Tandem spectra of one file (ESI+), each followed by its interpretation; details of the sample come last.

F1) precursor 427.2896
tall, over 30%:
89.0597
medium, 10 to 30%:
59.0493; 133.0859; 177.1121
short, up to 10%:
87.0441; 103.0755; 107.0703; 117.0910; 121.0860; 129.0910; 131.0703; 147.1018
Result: Ion C20H43O9+, likely [M+H]+ of C20H42O9; structure open. Class: Organooxygen compounds. Confidence 0.98. Retention 15.1 min.
Peak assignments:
  59.0493: C3H7O+
  87.0441: C4H7O2+
  89.0597: C4H9O2+
  133.0859: C6H13O3+
  177.1121: C8H17O4+

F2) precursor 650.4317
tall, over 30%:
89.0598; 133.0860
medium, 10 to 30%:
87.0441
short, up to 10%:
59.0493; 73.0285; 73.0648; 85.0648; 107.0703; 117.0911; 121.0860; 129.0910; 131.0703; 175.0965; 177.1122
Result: Ion C29H64NO14+, likely [M+NH4]+ of C29H60O14; structure open. Confidence 0.92. Retention 15.1 min.
Peak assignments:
  59.0493: C3H7O+
  87.0441: C4H7O2+
  89.0598: C4H9O2+
  131.0703: C6H11O3+
  133.0860: C6H13O3+
  177.1122: C8H17O4+

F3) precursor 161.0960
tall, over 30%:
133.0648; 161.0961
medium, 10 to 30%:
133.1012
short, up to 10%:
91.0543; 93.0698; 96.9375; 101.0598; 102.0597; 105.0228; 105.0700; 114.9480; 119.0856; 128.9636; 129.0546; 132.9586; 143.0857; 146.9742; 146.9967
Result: Ion formula C11H13O+; adduct and structure open. Confidence 1.00. Retention 15.1 min.
Peak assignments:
  91.0543: C7H7+ (loss of C4H6O)
  105.0700: C8H9+ (loss of C3H4O)
  119.0856: C9H11+ (loss of C2H2O)
  133.0648: C9H9O+ (loss of C2H4)
  133.1012: C10H13+ (loss of CO)
  143.0857: C11H11+ (loss of H2O)
  161.0961: C11H13O+ (precursor)

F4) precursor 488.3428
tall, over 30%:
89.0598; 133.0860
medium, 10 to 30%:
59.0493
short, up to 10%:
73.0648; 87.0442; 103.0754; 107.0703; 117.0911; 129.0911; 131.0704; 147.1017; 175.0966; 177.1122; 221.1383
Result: Ion C22H50NO10+, likely [M+NH4]+ of C22H46O10; structure open. Confidence 0.96. Retention 15.1 min.
Chance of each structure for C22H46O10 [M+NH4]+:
  CCCOCCOCCOCCOCCOCCOCCOCCOCCOCCOC, p=0.28
  COCCOCCOCCOCCOCCOCCOCCOCCOCCOC(C)C, p=0.11
  something else, p=0.61
Peak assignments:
  59.0493: C3H7O+
  87.0442: C4H7O2+
  89.0598: C4H9O2+
  103.0754: C5H11O2+
  131.0704: C6H11O3+
  133.0860: C6H13O3+
  177.1122: C8H17O4+

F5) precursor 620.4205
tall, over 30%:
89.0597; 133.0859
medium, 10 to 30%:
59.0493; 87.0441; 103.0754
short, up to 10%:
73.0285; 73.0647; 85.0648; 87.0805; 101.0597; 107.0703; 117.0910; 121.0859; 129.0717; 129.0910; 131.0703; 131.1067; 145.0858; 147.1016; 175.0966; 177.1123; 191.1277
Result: Ion C28H62NO13+, likely [M+NH4]+ of C28H58O13; structure open. Confidence 0.97. Retention 15.1 min.
Peak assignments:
  59.0493: C3H7O+
  87.0441: C4H7O2+
  89.0597: C4H9O2+
  101.0597: C5H9O2+
  103.0754: C5H11O2+
  133.0859: C6H13O3+
  147.1016: C7H15O3+
  177.1123: C8H17O4+

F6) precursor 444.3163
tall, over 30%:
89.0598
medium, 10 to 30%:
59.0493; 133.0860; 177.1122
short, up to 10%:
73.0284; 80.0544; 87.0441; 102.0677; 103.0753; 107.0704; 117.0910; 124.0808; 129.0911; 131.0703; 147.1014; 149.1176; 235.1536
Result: Ion C20H46NO9+, likely [M+NH4]+ of C20H42O9; structure open. Confidence 0.99. Retention 15.1 min.
Chance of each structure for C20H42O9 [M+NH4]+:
  CC(O)COC(C)COC(C)COC(C)COCCOCCOCCOCCO (in silico), p=0.12
  CC(CO)OCC(C)OCC(C)OCC(C)OCCOCCOCCOCCO (in silico), p=0.09
  something else, p=0.79
Peak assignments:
  59.0493: C3H7O+
  87.0441: C4H7O2+
  89.0598: C4H9O2+
  131.0703: C6H11O3+
  133.0860: C6H13O3+
  177.1122: C8H17O4+

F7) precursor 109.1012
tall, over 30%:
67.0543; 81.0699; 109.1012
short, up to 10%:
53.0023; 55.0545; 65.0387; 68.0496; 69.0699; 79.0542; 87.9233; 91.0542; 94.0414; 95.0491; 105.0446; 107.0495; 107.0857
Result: Ion formula C8H13+; adduct and structure open. Confidence 1.00. Retention 15.1 min.
Peak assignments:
  55.0545: C4H7+ (loss of C4H6)
  67.0543: C5H7+ (loss of C3H6)
  69.0699: C5H9+ (loss of C3H4)
  79.0542: C6H7+ (loss of C2H6)
  81.0699: C6H9+ (loss of C2H4)
  109.1012: C8H13+ (precursor)

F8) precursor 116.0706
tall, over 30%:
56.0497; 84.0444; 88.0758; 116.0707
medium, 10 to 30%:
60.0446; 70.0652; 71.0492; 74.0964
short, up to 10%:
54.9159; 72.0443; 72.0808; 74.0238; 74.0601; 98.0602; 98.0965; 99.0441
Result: Ion formula C5H10NO2+; adduct and structure open. Confidence 1.00. Retention 15.2 min.
Peak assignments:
  56.0497: C3H6N+ (loss of C2H4O2)
  60.0446: C2H6NO+ (loss of C3H4O)
  70.0652: C4H8N+ (loss of CH2O2)
  71.0492: C4H7O+ (loss of CH3NO)
  74.0238: C2H4NO2+ (loss of C3H6)
  74.0601: C3H8NO+ (loss of C2H2O)
  84.0444: C4H6NO+ (loss of CH4O)
  88.0758: C4H10NO+ (loss of CO)
  98.0602: C5H8NO+ (loss of H2O)
  99.0441: C5H7O2+ (loss of NH3)
  116.0707: C5H10NO2+ (precursor)

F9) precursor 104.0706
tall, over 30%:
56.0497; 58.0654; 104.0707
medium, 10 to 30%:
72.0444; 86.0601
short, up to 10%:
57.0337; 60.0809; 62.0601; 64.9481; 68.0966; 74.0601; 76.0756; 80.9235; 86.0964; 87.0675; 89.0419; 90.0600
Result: Ion formula C4H10NO2+; adduct and structure open. Confidence 1.00. Retention 15.2 min.
Peak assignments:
  56.0497: C3H6N+ (loss of CH4O2)
  57.0337: C3H5O+ (loss of CH5NO)
  58.0654: C3H8N+ (loss of CH2O2)
  62.0601: C2H8NO+ (loss of C2H2O)
  72.0444: C3H6NO+ (loss of CH4O)
  74.0601: C3H8NO+ (loss of CH2O)
  76.0756: C3H10NO+ (loss of CO)
  86.0601: C4H8NO+ (loss of H2O)
  104.0707: C4H10NO2+ (precursor)

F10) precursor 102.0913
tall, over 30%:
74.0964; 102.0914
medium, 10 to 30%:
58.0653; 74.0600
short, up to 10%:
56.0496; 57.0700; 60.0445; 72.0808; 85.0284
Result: Ion formula C5H12NO+; adduct and structure open. Confidence 1.00. Retention 15.2 min.
Peak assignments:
  56.0496: C3H6N+ (loss of C2H6O)
  57.0700: C4H9+ (loss of CH3NO)
  58.0653: C3H8N+ (loss of C2H4O)
  60.0445: C2H6NO+ (loss of C3H6)
  72.0808: C4H10N+ (loss of CH2O)
  74.0600: C3H8NO+ (loss of C2H4)
  74.0964: C4H12N+ (loss of CO)
  102.0914: C5H12NO+ (precursor)

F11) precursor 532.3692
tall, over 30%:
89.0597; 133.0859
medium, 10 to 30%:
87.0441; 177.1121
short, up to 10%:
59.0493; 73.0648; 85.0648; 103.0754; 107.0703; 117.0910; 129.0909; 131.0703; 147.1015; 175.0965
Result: Ion C24H54NO11+, likely [M+NH4]+ of C24H50O11; structure open. Class: Organooxygen compounds. Confidence 0.96. Retention 15.2 min.
Chance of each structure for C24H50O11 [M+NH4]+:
  CC(CO)OCC(C)OCC(C)OCC(C)OCCOCCOCCOCCOCCOCCO (in silico), p=0.08
  CCCCOCCOCCOCCOCCOCCOCCOCCOCCOCCOCCO, p=0.08
  CCC(C)OCCOCCOCCOCCOCCOCCOCCOCCOCCOCCO, p=0.04
  something else, p=0.80
Peak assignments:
  59.0493: C3H7O+
  87.0441: C4H7O2+
  89.0597: C4H9O2+
  133.0859: C6H13O3+
  177.1121: C8H17O4+

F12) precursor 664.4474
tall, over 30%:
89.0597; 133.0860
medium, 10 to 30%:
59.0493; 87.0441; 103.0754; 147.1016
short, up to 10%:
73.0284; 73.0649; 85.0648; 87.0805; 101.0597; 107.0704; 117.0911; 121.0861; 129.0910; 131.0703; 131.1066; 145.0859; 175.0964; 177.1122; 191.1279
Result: Ion C30H66NO14+, likely [M+NH4]+ of C30H62O14; structure open. Confidence 0.97. Retention 15.2 min.
Peak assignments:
  59.0493: C3H7O+
  87.0441: C4H7O2+
  89.0597: C4H9O2+
  101.0597: C5H9O2+
  103.0754: C5H11O2+
  129.0910: C7H13O2+
  133.0860: C6H13O3+
  147.1016: C7H15O3+
  177.1122: C8H17O4+

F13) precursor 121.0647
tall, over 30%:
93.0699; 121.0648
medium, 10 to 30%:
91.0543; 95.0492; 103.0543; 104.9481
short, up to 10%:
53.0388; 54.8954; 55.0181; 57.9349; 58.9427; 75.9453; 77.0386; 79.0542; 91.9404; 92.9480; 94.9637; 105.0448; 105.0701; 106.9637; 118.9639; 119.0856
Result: Ion formula C8H9O+; adduct and structure open. Confidence 1.00. Retention 15.2 min.
Peak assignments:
  53.0388: C4H5+ (loss of C4H4O)
  79.0542: C6H7+ (loss of C2H2O)
  91.0543: C7H7+ (loss of CH2O)
  93.0699: C7H9+ (loss of CO)
  95.0492: C6H7O+ (loss of C2H2)
  103.0543: C8H7+ (loss of H2O)
  121.0648: C8H9O+ (precursor)

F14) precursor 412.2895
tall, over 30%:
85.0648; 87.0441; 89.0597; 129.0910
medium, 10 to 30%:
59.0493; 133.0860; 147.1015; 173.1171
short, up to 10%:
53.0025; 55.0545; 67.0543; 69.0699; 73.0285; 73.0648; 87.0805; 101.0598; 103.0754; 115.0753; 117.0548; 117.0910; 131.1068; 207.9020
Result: Ion C19H42NO8+, likely [M+NH4]+ of C19H38O8; structure open. Confidence 0.98. Retention 15.2 min.
Peak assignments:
  55.0545: C4H7+
  59.0493: C3H7O+
  67.0543: C5H7+
  73.0285: C3H5O2+
  73.0648: C4H9O+
  85.0648: C5H9O+
  87.0441: C4H7O2+
  87.0805: C5H11O+
  89.0597: C4H9O2+
  101.0598: C5H9O2+
  103.0754: C5H11O2+
  115.0753: C6H11O2+
  117.0910: C6H13O2+
  129.0910: C7H13O2+
  131.1068: C7H15O2+
  133.0860: C6H13O3+
  147.1015: C7H15O3+
  173.1171: C9H17O3+

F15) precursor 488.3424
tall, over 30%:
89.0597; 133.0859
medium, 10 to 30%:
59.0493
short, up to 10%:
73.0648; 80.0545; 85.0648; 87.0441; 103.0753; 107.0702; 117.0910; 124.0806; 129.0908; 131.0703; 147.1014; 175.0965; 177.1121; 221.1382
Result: Ion C22H50NO10+, likely [M+NH4]+ of C22H46O10; structure open. Class: Organooxygen compounds. Confidence 0.95. Retention 15.3 min.
Chance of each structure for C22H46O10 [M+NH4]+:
  CCCOCCOCCOCCOCCOCCOCCOCCOCCOCCOC, p=0.28
  COCCOCCOCCOCCOCCOCCOCCOCCOCCOC(C)C, p=0.11
  something else, p=0.61
Peak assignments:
  59.0493: C3H7O+
  87.0441: C4H7O2+
  89.0597: C4H9O2+
  131.0703: C6H11O3+
  133.0859: C6H13O3+
  177.1121: C8H17O4+

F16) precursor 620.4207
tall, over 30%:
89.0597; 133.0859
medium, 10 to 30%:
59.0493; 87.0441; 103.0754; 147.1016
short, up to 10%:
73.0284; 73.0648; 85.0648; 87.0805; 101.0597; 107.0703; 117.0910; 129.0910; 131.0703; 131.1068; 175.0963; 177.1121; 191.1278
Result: Ion C28H62NO13+, likely [M+NH4]+ of C28H58O13; structure open. Class: Organooxygen compounds. Confidence 0.97. Retention 15.3 min.
Peak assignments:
  59.0493: C3H7O+
  87.0441: C4H7O2+
  89.0597: C4H9O2+
  101.0597: C5H9O2+
  103.0754: C5H11O2+
  133.0859: C6H13O3+
  147.1016: C7H15O3+
  177.1121: C8H17O4+

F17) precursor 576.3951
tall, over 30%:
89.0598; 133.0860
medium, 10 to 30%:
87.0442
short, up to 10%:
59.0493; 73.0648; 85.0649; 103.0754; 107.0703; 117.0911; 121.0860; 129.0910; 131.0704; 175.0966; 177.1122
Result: Ion C26H58NO12+, likely [M+NH4]+ of C26H54O12; structure open. Class: Organooxygen compounds. Confidence 0.96. Retention 15.4 min.
Chance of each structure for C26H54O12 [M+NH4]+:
  COCCOCCOCCOCCOCCOCCOCCOCCOCCOCCOCCOC(C)C, p=0.21
  CCCOCCOCCOCCOCCOCCOCCOCCOCCOCCOCCOCCOC, p=0.09
  CCCOCCOCCOCCOCC(COCCOCCOCCOC)OCCOCCOCCOC, p=0.04
  something else, p=0.66
Peak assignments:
  59.0493: C3H7O+
  87.0442: C4H7O2+
  89.0598: C4H9O2+
  131.0704: C6H11O3+
  133.0860: C6H13O3+
  177.1122: C8H17O4+

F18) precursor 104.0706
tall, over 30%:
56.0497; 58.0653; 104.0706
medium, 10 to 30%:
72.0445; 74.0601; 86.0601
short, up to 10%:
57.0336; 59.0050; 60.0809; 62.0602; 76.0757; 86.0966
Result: Ion C4H10NO2+, likely [M+H]+ of C4H9NO2; structure open. Confidence 0.87. Retention 15.4 min.
Peak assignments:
  56.0497: C3H6N+ (loss of CH4O2)
  57.0336: C3H5O+ (loss of CH5NO)
  58.0653: C3H8N+ (loss of CH2O2)
  60.0809: C3H10N+ (loss of CO2)
  62.0602: C2H8NO+ (loss of C2H2O)
  72.0445: C3H6NO+ (loss of CH4O)
  74.0601: C3H8NO+ (loss of CH2O)
  76.0757: C3H10NO+ (loss of CO)
  86.0601: C4H8NO+ (loss of H2O)
  104.0706: C4H10NO2+ (precursor)

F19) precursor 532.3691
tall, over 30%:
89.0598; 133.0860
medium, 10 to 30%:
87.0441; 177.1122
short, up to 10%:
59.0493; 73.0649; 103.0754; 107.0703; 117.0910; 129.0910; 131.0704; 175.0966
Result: Ion C24H54NO11+, likely [M+NH4]+ of C24H50O11; structure open. Class: Organooxygen compounds. Confidence 0.96. Retention 15.4 min.
Chance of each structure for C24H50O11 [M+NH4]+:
  CC(CO)OCC(C)OCC(C)OCC(C)OCCOCCOCCOCCOCCOCCO (in silico), p=0.08
  CCCCOCCOCCOCCOCCOCCOCCOCCOCCOCCOCCO, p=0.08
  CCC(C)OCCOCCOCCOCCOCCOCCOCCOCCOCCOCCO, p=0.04
  something else, p=0.80
Peak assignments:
  59.0493: C3H7O+
  87.0441: C4H7O2+
  89.0598: C4H9O2+
  133.0860: C6H13O3+
  177.1122: C8H17O4+

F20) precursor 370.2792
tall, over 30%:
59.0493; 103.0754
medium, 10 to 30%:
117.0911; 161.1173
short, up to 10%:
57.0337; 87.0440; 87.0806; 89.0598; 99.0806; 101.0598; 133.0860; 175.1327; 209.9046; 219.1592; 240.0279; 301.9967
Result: Ion C17H40NO7+, likely [M+NH4]+ of C17H36O7; structure open. Class: Organooxygen compounds. Confidence 0.99. Retention 15.4 min.
Chance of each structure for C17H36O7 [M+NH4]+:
  CC(O)COC(C)COC(C)COC(C)COC(C)COCCO (in silico), p=0.10
  CC(CO)OCC(C)OCC(C)OCC(C)OCC(C)OCCO (in silico), p=0.03
  something else, p=0.87
Peak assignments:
  59.0493: C3H7O+
  103.0754: C5H11O2+
  117.0911: C6H13O2+
  161.1173: C8H17O3+

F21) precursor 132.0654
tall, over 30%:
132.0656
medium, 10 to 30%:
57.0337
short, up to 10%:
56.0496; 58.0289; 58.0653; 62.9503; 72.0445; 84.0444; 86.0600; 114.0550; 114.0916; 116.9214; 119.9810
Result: Ion C5H10NO3+, likely [M+H]+ of C5H9NO3; structure open. Confidence 0.71. Retention 15.4 min.
Peak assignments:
  56.0496: C3H6N+ (loss of C2H4O3)
  57.0337: C3H5O+ (loss of C2H5NO2)
  58.0289: C2H4NO+ (loss of C3H6O2)
  58.0653: C3H8N+ (loss of C2H2O3)
  72.0445: C3H6NO+ (loss of C2H4O2)
  84.0444: C4H6NO+ (loss of CH4O2)
  86.0600: C4H8NO+ (loss of CH2O2)
  114.0550: C5H8NO2+ (loss of H2O)
  132.0656: C5H10NO3+ (precursor)

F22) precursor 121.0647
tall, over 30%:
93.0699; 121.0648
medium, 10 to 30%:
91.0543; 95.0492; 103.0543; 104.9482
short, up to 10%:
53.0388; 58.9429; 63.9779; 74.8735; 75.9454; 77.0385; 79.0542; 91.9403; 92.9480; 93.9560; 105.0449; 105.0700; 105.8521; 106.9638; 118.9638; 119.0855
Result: Ion formula C8H9O+; adduct and structure open. Confidence 1.00. Retention 15.4 min.
Peak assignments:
  53.0388: C4H5+ (loss of C4H4O)
  79.0542: C6H7+ (loss of C2H2O)
  91.0543: C7H7+ (loss of CH2O)
  93.0699: C7H9+ (loss of CO)
  95.0492: C6H7O+ (loss of C2H2)
  103.0543: C8H7+ (loss of H2O)
  121.0648: C8H9O+ (precursor)

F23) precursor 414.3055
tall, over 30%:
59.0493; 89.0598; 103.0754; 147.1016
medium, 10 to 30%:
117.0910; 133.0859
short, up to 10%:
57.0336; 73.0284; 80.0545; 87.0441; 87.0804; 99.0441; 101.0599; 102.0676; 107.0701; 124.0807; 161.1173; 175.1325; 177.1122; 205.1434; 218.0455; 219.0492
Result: Ion C19H44NO8+, likely [M+NH4]+ of C19H40O8; structure open. Class: Organooxygen compounds. Confidence 0.97. Retention 15.4 min.
Chance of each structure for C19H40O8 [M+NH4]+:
  CC(CO)OCC(C)OCC(C)OCC(C)OCC(C)OCCOCCO (in silico), p=0.08
  CC(O)COC(C)COC(C)COC(C)COC(C)COCCOCCO (in silico), p=0.03
  something else, p=0.89
Peak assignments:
  59.0493: C3H7O+
  73.0284: C3H5O2+
  87.0441: C4H7O2+
  89.0598: C4H9O2+
  101.0599: C5H9O2+
  103.0754: C5H11O2+
  117.0910: C6H13O2+
  133.0859: C6H13O3+
  147.1016: C7H15O3+
  161.1173: C8H17O3+
  205.1434: C10H21O4+

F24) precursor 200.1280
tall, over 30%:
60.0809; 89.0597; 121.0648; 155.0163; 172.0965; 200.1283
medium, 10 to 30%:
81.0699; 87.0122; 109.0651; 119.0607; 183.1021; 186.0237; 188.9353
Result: Ion formula C10H18NO3+; adduct and structure open. Confidence 1.00. Retention 15.4 min.
Peak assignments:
  81.0699: C6H9+ (loss of C4H9NO3)
  89.0597: C4H9O2+ (loss of C6H9NO)
  109.0651: C7H9O+ (loss of C3H9NO2)
  121.0648: C8H9O+ (loss of C2H9NO2)
  172.0965: C8H14NO3+ (loss of C2H4)
  183.1021: C10H15O3+ (loss of NH3)
  200.1283: C10H18NO3+ (precursor)

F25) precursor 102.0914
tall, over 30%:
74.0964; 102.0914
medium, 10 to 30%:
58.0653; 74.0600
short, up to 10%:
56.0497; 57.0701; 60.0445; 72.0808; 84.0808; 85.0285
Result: Ion formula C5H12NO+; adduct and structure open. Confidence 1.00. Retention 15.4 min.
Peak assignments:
  56.0497: C3H6N+ (loss of C2H6O)
  57.0701: C4H9+ (loss of CH3NO)
  58.0653: C3H8N+ (loss of C2H4O)
  60.0445: C2H6NO+ (loss of C3H6)
  72.0808: C4H10N+ (loss of CH2O)
  74.0600: C3H8NO+ (loss of C2H4)
  74.0964: C4H12N+ (loss of CO)
  84.0808: C5H10N+ (loss of H2O)
  102.0914: C5H12NO+ (precursor)

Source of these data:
Acquired on: Q Exactive HF
Run details: extract: solid-phase extraction (HLB disk), acetonitrile/water 10:90; material: river surface water; method: LC-HRMS Q Exactive HF, positive mode; setting: river, Luxembourg monitoring
Title: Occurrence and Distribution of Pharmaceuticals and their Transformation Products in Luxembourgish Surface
